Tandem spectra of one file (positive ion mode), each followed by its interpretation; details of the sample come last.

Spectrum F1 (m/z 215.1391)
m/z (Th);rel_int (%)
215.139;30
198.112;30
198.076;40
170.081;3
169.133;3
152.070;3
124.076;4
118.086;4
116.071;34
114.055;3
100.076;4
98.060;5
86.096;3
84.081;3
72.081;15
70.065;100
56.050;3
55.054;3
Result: Likely formula C10H18N2O3 ([M+H]+, ion C10H19N2O3+). Likely class: Carboxylic acids and derivatives. Observed at 70 s.
Annotated peaks: 215.139 precursor; 198.112 C10H16NO3+; 116.071 C5H10NO2+; 98.060 C5H8NO+; 72.081 C4H10N+; 70.065 C4H8N+
Chance of each structure for C10H18N2O3 [M+H]+: 1-(5-aminopentanoyl)pyrrolidine-2-carboxylic acid, NCCCCC(=O)N1CCCC1C(=O)O (in silico) (0.19); not listed (0.81)

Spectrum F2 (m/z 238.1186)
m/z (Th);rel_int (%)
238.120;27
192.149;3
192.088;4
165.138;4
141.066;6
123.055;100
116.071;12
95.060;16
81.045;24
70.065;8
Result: Likely formula C11H15N3O3 ([M+H]+, ion C11H16N3O3+). Likely class: Carboxylic acids and derivatives. Observed at 70 s.
Annotated peaks: 238.120 precursor; 141.066 C6H9N2O2+; 123.055 C6H7N2O+; 116.071 C5H10NO2+; 95.060 C5H7N2+; 81.045 C4H5N2+; 70.065 C4H8N+
Chance of each structure for C11H15N3O3 [M+H]+: O=C(O)C1CCCN1C(=O)CCc1c[nH]cn1 (in silico) (0.21); not listed (0.79)

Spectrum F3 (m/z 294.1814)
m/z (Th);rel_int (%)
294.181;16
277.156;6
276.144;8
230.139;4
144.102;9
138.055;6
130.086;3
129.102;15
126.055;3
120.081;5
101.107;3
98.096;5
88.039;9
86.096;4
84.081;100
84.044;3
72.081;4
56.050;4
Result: Composition C15H24N3O3+; not identified further. Likely class: Carboxylic acids and derivatives. Observed at 69 s.
Annotated peaks: 294.181 precursor; 277.156 C15H21N2O3+; 144.102 C7H14NO2+; 138.055 C7H8NO2+; 129.102 C6H13N2O+; 120.081 C8H10N+; 98.096 C6H12N+; 88.039 C3H6NO2+; 86.096 C5H12N+; 84.081 C5H10N+; 72.081 C4H10N+

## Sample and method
Source: Mus musculus
Instrument: Q Exactive
Sample metadata: material: feces; genotype: Baat knockout; extract: 70% methanol
Title: BAAT knockout mouse metabolome
Accession: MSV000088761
